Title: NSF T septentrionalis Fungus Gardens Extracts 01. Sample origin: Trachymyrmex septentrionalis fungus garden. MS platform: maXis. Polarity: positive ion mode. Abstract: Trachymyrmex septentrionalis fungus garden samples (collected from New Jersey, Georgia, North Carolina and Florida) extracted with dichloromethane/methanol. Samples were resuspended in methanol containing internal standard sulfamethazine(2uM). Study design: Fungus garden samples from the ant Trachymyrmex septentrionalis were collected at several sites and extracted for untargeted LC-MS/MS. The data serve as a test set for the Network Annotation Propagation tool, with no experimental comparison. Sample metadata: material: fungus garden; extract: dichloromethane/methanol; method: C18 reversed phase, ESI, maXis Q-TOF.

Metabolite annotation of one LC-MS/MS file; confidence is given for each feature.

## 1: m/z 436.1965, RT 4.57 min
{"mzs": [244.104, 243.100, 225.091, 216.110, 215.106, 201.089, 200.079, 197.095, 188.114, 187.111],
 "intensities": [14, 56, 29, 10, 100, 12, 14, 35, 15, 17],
 "annotation": ["", "", "C15H13O2+", "", "C14H15O2+", "", "", "C14H13O+", "", "C13H15O+"]}
Interpretation: C22H30NO8+; most likely C22H26O8 as [M+NH4]+. No structure assigned. Class: Prenol lipids.
Structure candidates for C22H26O8 [M+NH4]+, most likely first: C=C1C(=O)OC2C1C(OC(=O)C(C)=CCOC(C)=O)CC1(CO1)C1C(O)C=C(C)C21: 19%; C=C1C(=O)OC2C=C(C)C(OC(C)=O)CC=C(C=O)CC(OC(=O)C(C)=CCO)C12: 7%; C=C1C(=O)OC2C=C(CO)C=CC3OC3(C)CC(OC(=O)C(C)=CCOC(C)=O)C12: 5%; not listed: 69%

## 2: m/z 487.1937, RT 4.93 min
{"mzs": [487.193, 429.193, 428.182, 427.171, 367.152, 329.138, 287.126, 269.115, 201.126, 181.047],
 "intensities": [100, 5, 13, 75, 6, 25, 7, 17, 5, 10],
 "annotation": ["C24H32NaO9+ (precursor)", "", "", "C22H28NaO7+", "", "C19H21O5+", "C15H20NaO4+", "C15H18NaO3+", "C14H17O+", "C7H10NaO4+"]}
Interpretation: C24H32NaO9+; most likely C24H32O9 as [M+Na]+. No structure assigned. Class: Prenol lipids.

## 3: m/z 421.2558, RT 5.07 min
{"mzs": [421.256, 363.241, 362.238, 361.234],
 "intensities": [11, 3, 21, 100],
 "annotation": ["C22H38NaO6+ (precursor)", "", "", "C20H34NaO4+"]}
Interpretation: Ion formula C22H38NaO6+; adduct and structure open.

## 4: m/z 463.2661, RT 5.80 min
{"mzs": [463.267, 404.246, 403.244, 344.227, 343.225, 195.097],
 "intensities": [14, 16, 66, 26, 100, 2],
 "annotation": ["C24H40NaO7+ (precursor)", "", "C22H36NaO5+", "", "", ""]}
Interpretation: C24H40NaO7+; most likely C24H40O7 as [M+Na]+. No structure assigned.

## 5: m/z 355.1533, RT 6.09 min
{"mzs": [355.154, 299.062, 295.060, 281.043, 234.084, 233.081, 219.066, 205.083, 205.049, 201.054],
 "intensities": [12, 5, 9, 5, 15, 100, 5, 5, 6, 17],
 "annotation": ["C21H23O5+ (precursor)", "", "", "", "", "C13H13O4+", "C12H11O4+", "", "C11H9O4+", "C12H9O3+"]}
Interpretation: C21H23O5+; most likely C21H22O5 as [M+H]+. No structure assigned.

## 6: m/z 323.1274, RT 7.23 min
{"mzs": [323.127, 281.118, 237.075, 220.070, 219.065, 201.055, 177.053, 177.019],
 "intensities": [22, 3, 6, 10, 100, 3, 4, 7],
 "annotation": ["C20H19O4+ (precursor)", "", "", "", "C12H11O4+", "", "", "C9H5O4+"]}
Interpretation: C20H19O4+; most likely C20H18O4 as [M+H]+. No structure assigned.

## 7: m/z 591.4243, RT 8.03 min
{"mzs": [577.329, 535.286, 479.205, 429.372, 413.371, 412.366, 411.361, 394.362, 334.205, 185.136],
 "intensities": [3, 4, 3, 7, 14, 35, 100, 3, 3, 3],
 "annotation": ["", "", "", "C29H49O2+", "", "", "C29H47O+", "", "", ""]}
Interpretation: C35H59O7+; most likely C35H58O7 as [M+H]+. No structure assigned.
Structure candidates for C35H58O7 [M+H]+, most likely first: CCC(CCC(C)C1CCC2C3C(=O)C=C4CC(OC5OC(CO)C(O)C(O)C5O)CCC4(C)C3CCC12C)C(C)C: 47%; not listed: 53%

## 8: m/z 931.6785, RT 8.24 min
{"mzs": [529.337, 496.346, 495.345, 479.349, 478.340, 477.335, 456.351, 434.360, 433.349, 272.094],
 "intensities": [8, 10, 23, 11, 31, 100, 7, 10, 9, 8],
 "annotation": ["", "", "", "C30H48NaO3+", "", "", "", "", "", ""]}
Interpretation: Ion formula C60H92NaO6+; adduct and structure open. Another ion of the same compound would help confirm this.

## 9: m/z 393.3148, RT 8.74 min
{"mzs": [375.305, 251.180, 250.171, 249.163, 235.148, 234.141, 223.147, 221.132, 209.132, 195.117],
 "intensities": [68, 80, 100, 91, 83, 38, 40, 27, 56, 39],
 "annotation": ["C28H39+", "C19H23+", "C19H22+•", "C19H21+", "C18H19+", "C18H18+•", "", "C17H17+", "C16H17+", "C15H15+"]}
Interpretation: Ion formula probably C28H41O+.

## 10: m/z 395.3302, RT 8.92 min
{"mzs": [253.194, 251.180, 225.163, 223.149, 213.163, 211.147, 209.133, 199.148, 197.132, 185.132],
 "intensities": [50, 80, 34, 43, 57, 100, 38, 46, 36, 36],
 "annotation": ["C19H25+", "C19H23+", "C17H21+", "", "C16H21+", "C16H19+", "", "C15H19+", "C15H17+", "C14H17+"]}
Interpretation: Ion formula C28H43O+; adduct and structure open.

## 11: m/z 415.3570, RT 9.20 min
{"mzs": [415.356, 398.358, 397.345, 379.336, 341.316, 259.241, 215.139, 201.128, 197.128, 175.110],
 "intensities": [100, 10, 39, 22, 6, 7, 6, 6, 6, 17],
 "annotation": ["C28H47O2+ (precursor)", "", "C28H45O+", "C28H43+", "", "C19H31+", "", "C14H17O+", "", ""]}
Interpretation: Ion formula C28H47O2+; adduct and structure open.

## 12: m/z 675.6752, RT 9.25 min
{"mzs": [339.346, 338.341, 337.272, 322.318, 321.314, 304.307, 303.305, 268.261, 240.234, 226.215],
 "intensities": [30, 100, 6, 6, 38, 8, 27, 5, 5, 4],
 "annotation": ["", "C22H44NO+", "", "", "C22H41O+", "", "C22H39+", "", "", ""]}
Interpretation: Ion formula C44H87N2O2+; adduct and structure open. Class: Fatty Acyls.
